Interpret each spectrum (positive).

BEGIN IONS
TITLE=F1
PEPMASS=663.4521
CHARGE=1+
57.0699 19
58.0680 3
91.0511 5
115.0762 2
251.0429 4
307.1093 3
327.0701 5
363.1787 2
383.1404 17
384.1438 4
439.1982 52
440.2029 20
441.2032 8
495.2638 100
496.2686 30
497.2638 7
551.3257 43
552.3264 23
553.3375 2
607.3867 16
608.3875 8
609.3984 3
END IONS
Level 2: Tris(2,4-di-tert-butylphenyl)phosphate | C42H63O4P | [M+H]+ | CC(C)(C)c1ccc(OP(=O)(Oc2ccc(C(C)(C)C)cc2C(C)(C)C)Oc2ccc(C(C)(C)C)cc2C(C)(C)C)c(C(C)(C)C)c1. Class: Organic acids and derivatives > Organic phosphoric acids and derivatives. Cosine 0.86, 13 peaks. Elutes at 233 s.
Assigned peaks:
383.1404 = C22H24O4P+
495.2638 = C30H40O4P+ (loss of C12H24)
551.3257 = C34H48O4P+ (loss of C8H16)
553.3375 = C34H50O4P+ (loss of C8H14)
607.3867 = C38H56O4P+ (loss of C4H8)
609.3984 = C38H58O4P+ (loss of C4H6)

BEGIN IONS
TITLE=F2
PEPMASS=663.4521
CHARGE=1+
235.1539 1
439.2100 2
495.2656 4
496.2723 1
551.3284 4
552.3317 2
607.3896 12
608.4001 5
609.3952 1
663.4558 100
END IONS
Putatively Tris(2,4-di-tert-butylphenyl)phosphate (C42H63O4P, [M+H]+): CC(C)(C)c1ccc(OP(=O)(Oc2ccc(C(C)(C)C)cc2C(C)(C)C)Oc2ccc(C(C)(C)C)cc2C(C)(C)C)c(C(C)(C)C)c1 Isomers are not excluded. (Organic phosphoric acids and derivatives). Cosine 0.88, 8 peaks. Elutes at 224 s.
Assigned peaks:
495.2656 = C30H40O4P+ (loss of C12H24)
551.3284 = C34H48O4P+ (loss of C8H16)
607.3896 = C38H56O4P+ (loss of C4H8)
663.4558 = C42H64O4P+ (precursor)

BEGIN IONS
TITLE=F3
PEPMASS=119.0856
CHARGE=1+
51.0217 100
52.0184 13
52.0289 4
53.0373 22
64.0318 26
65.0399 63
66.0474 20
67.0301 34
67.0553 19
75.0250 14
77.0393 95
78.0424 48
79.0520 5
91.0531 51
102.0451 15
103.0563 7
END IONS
Ion formula C9H11+; adduct and structure open. Elutes at 129 s.
Assigned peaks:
51.0217 = C4H3+ (loss of C5H8)
53.0373 = C4H5+ (loss of C5H6)
65.0399 = C5H5+ (loss of C4H6)
67.0553 = C5H7+ (loss of C4H4)
77.0393 = C6H5+ (loss of C3H6)
91.0531 = C7H7+ (loss of C2H4)

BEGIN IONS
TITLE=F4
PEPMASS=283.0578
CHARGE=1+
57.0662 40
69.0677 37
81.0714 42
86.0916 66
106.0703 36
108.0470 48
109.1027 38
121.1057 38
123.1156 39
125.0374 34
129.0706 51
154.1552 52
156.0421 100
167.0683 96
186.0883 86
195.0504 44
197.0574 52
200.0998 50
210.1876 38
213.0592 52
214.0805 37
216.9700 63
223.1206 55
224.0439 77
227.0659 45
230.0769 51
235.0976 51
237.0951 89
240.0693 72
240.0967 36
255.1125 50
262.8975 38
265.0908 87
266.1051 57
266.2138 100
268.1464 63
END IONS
No confident match or formula. Elutes at 110 s.

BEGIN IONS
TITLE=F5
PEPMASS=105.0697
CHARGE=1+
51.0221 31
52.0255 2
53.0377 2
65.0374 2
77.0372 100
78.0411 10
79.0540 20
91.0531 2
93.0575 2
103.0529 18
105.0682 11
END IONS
Ion formula C8H9+; adduct and structure open. Elutes at 102 s.
Assigned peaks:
51.0221 = C4H3+ (loss of C4H6)
77.0372 = C6H5+ (loss of C2H4)
79.0540 = C6H7+ (loss of C2H2)
105.0682 = C8H9+ (precursor)

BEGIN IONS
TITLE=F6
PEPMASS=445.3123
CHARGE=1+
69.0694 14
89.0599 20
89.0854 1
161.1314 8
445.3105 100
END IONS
C22H46NaO7+; most likely C22H46O7 as [M+Na]+. No structure assigned. Likely class: Organooxygen compounds. This ion alone may not settle the call. Elutes at 142 s.
Assigned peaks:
69.0694 = C5H9+
89.0599 = C4H9O2+
161.1314 = C12H17+
445.3105 = C22H46NaO7+ (precursor)

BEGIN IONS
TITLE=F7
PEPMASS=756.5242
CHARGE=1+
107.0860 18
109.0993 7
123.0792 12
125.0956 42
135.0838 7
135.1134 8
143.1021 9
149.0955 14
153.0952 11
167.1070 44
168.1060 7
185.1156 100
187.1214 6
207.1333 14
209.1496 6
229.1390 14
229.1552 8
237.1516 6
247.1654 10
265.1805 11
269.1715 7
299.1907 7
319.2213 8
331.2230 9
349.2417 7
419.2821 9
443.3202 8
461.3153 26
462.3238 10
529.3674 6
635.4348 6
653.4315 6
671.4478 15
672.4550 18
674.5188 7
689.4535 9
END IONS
Ion formula C41H74NO11+; adduct and structure open. Elutes at 185 s.
Assigned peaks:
107.0860 = C8H11+
109.0993 = C8H13+
123.0792 = C8H11O+
125.0956 = C8H13O+
149.0955 = C10H13O+
167.1070 = C10H15O2+
185.1156 = C10H17O3+
265.1805 = C16H25O3+
269.1715 = C15H25O4+
331.2230 = C21H31O3+
419.2821 = C25H39O5+
462.3238 = C27H44NO5+
529.3674 = C29H53O8+
635.4348 = C33H63O11+ (loss of C8H11N)
671.4478 = C40H63O8+ (loss of CH11NO3)
674.5188 = C37H72NO9+ (loss of C4H2O2)
689.4535 = C40H65O9+ (loss of CH9NO2)

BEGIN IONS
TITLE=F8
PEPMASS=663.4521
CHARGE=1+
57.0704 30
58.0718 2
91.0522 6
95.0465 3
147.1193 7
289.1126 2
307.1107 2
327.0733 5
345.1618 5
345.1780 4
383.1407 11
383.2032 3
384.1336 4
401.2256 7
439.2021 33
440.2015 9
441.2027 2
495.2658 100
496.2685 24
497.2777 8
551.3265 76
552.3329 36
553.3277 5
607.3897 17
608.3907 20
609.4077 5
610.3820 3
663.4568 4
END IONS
Formula C42H63O4P, ion [M+H]+. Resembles Tris(2,4-di-tert-butylphenyl)phosphate (CC(C)(C)c1ccc(OP(=O)(Oc2ccc(C(C)(C)C)cc2C(C)(C)C)Oc2ccc(C(C)(C)C)cc2C(C)(C)C)c(C(C)(C)C)c1) but not peak for peak; possibly an isomer. (Organic acids and derivatives / Organic phosphoric acids and derivatives). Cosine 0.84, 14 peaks. Elutes at 232 s.
Assigned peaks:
383.1407 = C22H24O4P+
439.2021 = C26H32O4P+
495.2658 = C30H40O4P+ (loss of C12H24)
497.2777 = C30H42O4P+ (loss of C12H22)
551.3265 = C34H48O4P+ (loss of C8H16)
607.3897 = C38H56O4P+ (loss of C4H8)
663.4568 = C42H64O4P+ (precursor)

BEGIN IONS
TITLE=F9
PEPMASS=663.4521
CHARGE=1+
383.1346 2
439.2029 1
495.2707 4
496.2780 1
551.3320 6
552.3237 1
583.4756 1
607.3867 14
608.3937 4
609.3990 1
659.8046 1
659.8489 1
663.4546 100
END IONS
Putatively Tris(2,4-di-tert-butylphenyl)phosphate (C42H63O4P, [M+H]+): CC(C)(C)c1cc(C(C)(C)C)ccc1OP(=O)(Oc1ccc(C(C)(C)C)cc1C(C)(C)C)Oc1ccc(C(C)(C)C)cc1C(C)(C)C. Compound class: Organic phosphoric acids and derivatives. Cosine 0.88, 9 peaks. Elutes at 228 s.
Assigned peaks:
439.2029 = C26H32O4P+
551.3320 = C34H48O4P+ (loss of C8H16)
607.3867 = C38H56O4P+ (loss of C4H8)
663.4546 = C42H64O4P+ (precursor)

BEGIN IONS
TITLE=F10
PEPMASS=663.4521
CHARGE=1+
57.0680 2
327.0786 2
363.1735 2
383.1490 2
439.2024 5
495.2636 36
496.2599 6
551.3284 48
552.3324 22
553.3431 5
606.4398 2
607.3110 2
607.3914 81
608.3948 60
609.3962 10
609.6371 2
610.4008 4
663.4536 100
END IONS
Tentative: Tris(2,4-di-tert-butylphenyl)phosphate (C42H63O4P, [M+H]+), CC(C)(C)c1ccc(OP(=O)(Oc2ccc(C(C)(C)C)cc2C(C)(C)C)Oc2ccc(C(C)(C)C)cc2C(C)(C)C)c(C(C)(C)C)c1, or a close isomer. (Organic acids and derivatives / Organic phosphoric acids and derivatives). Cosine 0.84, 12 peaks. Elutes at 227 s.
Assigned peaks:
439.2024 = C26H32O4P+
495.2636 = C30H40O4P+ (loss of C12H24)
551.3284 = C34H48O4P+ (loss of C8H16)
607.3914 = C38H56O4P+ (loss of C4H8)
663.4536 = C42H64O4P+ (precursor)

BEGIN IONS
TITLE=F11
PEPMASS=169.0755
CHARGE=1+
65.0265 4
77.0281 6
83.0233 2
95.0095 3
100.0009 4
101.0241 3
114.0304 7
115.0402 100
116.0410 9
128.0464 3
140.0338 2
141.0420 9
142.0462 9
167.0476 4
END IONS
C11H9N2+; most likely C11H8N2 as [M+H]+. No structure assigned. Elutes at 64 s.
Ranked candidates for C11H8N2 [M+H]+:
Norharman, c1ccc2c(c1)[nH]c1cnccc12, p=38%
5-Carboline, c1ccc2c(c1)[nH]c1ccncc12, p=5%
Carboline, c1ccc2c(c1)[nH]c1ncccc12, p=4%
N#CC1C2=CC=NC2=CC2=CCC21, p=3%
other, p=50%

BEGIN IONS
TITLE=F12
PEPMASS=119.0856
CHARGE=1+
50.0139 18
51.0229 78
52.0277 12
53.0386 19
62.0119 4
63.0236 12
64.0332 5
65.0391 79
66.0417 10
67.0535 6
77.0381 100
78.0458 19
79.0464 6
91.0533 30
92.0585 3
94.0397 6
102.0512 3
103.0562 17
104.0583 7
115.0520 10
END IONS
Ion formula C9H11+; adduct and structure open. Elutes at 127 s.
Assigned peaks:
51.0229 = C4H3+ (loss of C5H8)
53.0386 = C4H5+ (loss of C5H6)
63.0236 = C5H3+ (loss of C4H8)
65.0391 = C5H5+ (loss of C4H6)
67.0535 = C5H7+ (loss of C4H4)
77.0381 = C6H5+ (loss of C3H6)
91.0533 = C7H7+ (loss of C2H4)

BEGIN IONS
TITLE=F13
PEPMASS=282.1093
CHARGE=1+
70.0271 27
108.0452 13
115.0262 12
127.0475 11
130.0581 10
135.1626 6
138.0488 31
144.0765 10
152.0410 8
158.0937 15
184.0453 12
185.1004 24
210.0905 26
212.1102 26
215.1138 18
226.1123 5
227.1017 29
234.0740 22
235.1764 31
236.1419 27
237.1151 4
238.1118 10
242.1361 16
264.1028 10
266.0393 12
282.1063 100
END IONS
No confident match or formula. Elutes at 93 s.

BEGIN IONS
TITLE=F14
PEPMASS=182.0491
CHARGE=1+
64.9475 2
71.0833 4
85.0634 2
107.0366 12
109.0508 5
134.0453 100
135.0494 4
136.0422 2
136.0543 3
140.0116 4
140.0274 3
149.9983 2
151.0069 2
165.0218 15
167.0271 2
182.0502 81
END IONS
[M+H]+ of 6-Methylthioguanine (C6H7N5S); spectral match. CSc1nc(N)nc2[nH]cnc12. Class: Organoheterocyclic compounds / Imidazopyrimidines. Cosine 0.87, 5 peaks. Elutes at 103 s.
Assigned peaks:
109.0508 = C4H5N4+ (loss of C2H3NS)
134.0453 = C5H4N5+ (loss of CH4S)
165.0218 = C6H5N4S+ (loss of NH3)
182.0502 = C6H8N5S+ (precursor)

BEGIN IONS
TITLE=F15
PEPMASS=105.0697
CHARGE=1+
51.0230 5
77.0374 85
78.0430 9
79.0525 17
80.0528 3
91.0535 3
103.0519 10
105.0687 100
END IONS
Ion formula C8H9+; adduct and structure open. Elutes at 102 s.
Assigned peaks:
51.0230 = C4H3+ (loss of C4H6)
77.0374 = C6H5+ (loss of C2H4)
79.0525 = C6H7+ (loss of C2H2)
105.0687 = C8H9+ (precursor)

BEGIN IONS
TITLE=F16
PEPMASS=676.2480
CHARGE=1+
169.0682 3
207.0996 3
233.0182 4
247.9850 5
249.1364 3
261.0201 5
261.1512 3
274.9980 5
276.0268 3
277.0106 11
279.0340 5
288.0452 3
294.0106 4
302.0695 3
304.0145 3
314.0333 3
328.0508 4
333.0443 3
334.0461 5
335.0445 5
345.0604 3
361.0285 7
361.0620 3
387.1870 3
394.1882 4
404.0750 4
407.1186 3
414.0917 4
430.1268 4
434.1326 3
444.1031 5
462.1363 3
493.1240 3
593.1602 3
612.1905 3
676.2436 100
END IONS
Unknown. Elutes at 59 s.

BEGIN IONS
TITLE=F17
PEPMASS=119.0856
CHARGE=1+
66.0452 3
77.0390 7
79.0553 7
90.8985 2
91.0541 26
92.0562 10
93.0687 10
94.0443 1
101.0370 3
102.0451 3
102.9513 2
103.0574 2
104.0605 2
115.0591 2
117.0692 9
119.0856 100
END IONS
Ion formula C9H11+; adduct and structure open. May be an in-source fragment. Elutes at 129 s.
Assigned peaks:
77.0390 = C6H5+ (loss of C3H6)
79.0553 = C6H7+ (loss of C3H4)
91.0541 = C7H7+ (loss of C2H4)
93.0687 = C7H9+ (loss of C2H2)
119.0856 = C9H11+ (precursor)

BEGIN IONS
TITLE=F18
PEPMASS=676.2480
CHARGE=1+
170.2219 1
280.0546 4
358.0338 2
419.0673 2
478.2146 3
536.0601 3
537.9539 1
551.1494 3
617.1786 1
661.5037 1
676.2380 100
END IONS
Unknown. Elutes at 61 s.

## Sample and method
Sample origin: Antarctic bacteria
Instrument: Agilent QTOF
Dataset: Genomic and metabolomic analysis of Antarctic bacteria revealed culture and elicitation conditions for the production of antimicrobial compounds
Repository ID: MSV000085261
